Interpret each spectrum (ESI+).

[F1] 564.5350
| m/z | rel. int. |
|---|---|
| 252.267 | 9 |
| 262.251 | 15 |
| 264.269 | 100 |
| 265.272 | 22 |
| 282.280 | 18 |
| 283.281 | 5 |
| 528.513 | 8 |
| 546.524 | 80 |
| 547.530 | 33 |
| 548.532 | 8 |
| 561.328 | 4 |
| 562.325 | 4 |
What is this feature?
Fragments are those of a ceramide. Mass fits Cer 18:1;O2/18:1, C36H69NO3, as [M+H]+. Double-bond positions are not determined. Elutes at 9.9 min.
Peak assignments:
546.524: C36H68NO2+ (H2O lost)
528.513: C36H66NO+ (2 H2O lost)
264.269: C18H34N+
262.251: C18H32N+
252.267: C17H34N+

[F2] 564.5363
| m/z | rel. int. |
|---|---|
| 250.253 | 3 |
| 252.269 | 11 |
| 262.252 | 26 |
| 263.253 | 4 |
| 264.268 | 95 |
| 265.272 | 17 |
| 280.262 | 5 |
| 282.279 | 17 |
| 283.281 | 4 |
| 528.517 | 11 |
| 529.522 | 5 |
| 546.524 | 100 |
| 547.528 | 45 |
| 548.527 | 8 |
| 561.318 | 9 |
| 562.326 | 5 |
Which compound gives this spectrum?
[M+H]+ of Cer 18:1;O2/18:1, C36H69NO3 (rule-based lipid annotation). Double-bond positions are not determined. Elutes at 10.0 min.
Peak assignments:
546.524: C36H68NO2+ (H2O lost)
282.279: C18H36NO+
280.262: C18H34NO+
264.268: C18H34N+
262.252: C18H32N+
252.269: C17H34N+

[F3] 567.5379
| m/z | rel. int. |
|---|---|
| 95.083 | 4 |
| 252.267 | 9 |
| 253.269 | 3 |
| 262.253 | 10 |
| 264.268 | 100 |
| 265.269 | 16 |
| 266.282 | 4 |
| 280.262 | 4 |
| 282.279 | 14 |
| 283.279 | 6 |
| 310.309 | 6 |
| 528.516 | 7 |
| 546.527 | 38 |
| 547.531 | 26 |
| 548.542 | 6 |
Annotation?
Unassigned. Elutes at 10.0 min.

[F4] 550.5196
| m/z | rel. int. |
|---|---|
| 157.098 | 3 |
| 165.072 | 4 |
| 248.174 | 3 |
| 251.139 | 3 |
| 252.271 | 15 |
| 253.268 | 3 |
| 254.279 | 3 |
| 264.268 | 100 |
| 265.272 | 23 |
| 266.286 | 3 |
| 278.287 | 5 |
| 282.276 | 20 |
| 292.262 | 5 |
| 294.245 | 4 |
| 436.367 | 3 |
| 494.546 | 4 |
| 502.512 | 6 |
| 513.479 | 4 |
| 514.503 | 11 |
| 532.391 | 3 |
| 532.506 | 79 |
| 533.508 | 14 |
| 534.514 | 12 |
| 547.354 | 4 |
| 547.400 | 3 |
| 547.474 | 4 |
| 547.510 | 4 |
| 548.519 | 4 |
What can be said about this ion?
Head-group and chain ions give ceramide: Cer 18:1;O2/17:1, C35H67NO3, [M+H]+. Elutes at 10.1 min.
Peak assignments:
532.506: C35H66NO2+ (H2O lost)
292.262: C19H34NO+
264.268: C18H34N+

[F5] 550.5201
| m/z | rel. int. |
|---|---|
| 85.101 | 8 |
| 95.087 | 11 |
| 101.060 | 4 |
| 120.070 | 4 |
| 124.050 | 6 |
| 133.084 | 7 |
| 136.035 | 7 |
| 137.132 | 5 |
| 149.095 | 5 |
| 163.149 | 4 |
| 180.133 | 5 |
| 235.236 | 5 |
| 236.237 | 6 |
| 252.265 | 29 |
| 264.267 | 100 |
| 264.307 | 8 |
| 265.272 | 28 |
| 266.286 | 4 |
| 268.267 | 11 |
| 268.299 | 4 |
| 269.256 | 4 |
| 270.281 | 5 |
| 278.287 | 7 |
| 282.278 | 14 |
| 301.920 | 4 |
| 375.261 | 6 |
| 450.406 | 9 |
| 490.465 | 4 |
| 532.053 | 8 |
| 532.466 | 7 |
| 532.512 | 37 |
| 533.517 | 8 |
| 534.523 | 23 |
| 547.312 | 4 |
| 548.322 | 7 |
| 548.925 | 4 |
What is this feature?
Level 3: Cer 18:1;O2/17:1 | C35H67NO3 | [M+H]+. Elutes at 10.1 min.
Peak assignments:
282.278: C18H36NO+
268.299: C18H38N+
264.267: C18H34N+
236.237: C16H30N+
149.095: C10H13O+
137.132: C10H17+
85.101: C6H13+

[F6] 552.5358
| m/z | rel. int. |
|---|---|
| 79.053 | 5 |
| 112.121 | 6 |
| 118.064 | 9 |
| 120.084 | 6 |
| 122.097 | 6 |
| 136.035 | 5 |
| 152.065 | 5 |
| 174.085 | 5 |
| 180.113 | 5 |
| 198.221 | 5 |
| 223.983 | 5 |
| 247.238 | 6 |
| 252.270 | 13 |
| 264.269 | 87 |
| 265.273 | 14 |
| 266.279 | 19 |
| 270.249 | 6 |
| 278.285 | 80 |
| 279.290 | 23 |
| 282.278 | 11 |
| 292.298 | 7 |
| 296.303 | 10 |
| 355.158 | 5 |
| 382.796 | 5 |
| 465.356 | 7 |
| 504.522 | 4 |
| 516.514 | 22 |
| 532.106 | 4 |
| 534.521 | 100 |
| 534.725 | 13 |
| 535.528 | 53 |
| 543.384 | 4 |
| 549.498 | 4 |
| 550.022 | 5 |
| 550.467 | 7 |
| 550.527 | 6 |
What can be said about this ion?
Level 3: Cer 35:1;O2 | C35H69NO3 | [M+H]+. Elutes at 10.1 min.
Peak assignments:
534.521: C35H68NO2+ (H2O lost)
516.514: C35H66NO+ (2 H2O lost)
292.298: C20H38N+
282.278: C18H36NO+
278.285: C19H36N+
264.269: C18H34N+
198.221: C13H28N+
118.064: C8H8N+
79.053: C6H7+

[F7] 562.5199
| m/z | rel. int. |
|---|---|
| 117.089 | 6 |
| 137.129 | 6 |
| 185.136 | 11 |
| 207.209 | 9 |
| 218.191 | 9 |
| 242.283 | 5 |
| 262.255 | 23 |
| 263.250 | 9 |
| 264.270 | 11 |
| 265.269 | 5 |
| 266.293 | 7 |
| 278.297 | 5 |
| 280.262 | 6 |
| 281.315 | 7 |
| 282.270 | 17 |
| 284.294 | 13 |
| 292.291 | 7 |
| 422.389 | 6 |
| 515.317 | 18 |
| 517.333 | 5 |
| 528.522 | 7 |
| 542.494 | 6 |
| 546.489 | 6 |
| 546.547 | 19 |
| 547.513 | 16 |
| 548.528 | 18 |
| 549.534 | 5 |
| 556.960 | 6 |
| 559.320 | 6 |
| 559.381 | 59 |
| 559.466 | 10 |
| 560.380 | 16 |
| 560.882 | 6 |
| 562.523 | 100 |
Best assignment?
Unknown. Elutes at 10.2 min.

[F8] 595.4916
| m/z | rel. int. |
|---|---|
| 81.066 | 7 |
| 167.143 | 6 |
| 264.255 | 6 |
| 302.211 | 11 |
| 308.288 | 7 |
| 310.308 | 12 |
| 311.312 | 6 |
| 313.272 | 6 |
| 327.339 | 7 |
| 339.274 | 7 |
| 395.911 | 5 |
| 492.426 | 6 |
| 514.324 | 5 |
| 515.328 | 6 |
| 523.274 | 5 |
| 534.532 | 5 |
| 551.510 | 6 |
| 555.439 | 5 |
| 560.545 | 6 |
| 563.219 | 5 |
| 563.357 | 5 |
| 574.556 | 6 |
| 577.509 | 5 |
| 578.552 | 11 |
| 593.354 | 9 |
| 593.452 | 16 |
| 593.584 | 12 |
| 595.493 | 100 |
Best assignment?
Unknown. Elutes at 10.2 min.

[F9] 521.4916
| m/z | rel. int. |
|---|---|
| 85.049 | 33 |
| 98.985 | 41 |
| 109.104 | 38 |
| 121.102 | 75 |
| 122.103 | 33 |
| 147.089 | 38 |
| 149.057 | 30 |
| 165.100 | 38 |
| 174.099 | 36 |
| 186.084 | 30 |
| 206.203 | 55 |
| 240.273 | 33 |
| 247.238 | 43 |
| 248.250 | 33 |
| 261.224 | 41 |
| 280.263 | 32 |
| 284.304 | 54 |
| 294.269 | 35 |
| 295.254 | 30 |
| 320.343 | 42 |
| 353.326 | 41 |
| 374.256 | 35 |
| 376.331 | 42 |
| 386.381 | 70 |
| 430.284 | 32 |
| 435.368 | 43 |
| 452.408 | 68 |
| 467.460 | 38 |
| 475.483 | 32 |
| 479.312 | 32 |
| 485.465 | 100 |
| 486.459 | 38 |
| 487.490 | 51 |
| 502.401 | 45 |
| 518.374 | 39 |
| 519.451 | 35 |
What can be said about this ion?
Unassigned. Elutes at 10.3 min.

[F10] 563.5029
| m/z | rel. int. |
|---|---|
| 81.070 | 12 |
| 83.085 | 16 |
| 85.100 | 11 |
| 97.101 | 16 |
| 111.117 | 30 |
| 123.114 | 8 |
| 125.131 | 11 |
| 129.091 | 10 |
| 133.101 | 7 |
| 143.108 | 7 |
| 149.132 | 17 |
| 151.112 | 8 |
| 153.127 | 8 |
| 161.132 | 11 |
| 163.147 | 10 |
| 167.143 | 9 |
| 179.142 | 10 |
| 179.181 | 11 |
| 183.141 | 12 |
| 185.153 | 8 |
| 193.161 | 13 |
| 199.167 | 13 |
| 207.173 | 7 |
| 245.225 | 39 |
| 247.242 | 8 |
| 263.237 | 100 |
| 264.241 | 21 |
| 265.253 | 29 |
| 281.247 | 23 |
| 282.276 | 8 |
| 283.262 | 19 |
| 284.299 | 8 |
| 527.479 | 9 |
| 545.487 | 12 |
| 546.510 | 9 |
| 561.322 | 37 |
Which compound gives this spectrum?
The ion is C36H67O4+. Likely class: Fatty Acyls. (p = 0.99). Elutes at 10.3 min.
Peak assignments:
527.479: C36H63O2+ (2 H2O lost)
283.262: C18H35O2+
281.247: C18H33O2+
265.253: C18H33O+
263.237: C18H31O+
247.242: C18H31+
245.225: C18H29+
207.173: C14H23O+
185.153: C11H21O2+
179.142: C12H19O+
167.143: C11H19O+
163.147: C12H19+
161.132: C12H17+
153.127: C10H17O+
151.112: C10H15O+
149.132: C11H17+
133.101: C10H13+
129.091: C7H13O2+
125.131: C9H17+
111.117: C8H15+
97.101: C7H13+
83.085: C6H11+
81.070: C6H9+

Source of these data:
Organism: Homo sapiens
Instrument: maXis
Study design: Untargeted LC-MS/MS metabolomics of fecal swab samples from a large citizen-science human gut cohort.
Material: feces
Extract: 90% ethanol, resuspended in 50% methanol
Clinical group: unhealthy (not otherwise specified)
Title: AmericanGut3K dataset
Accession: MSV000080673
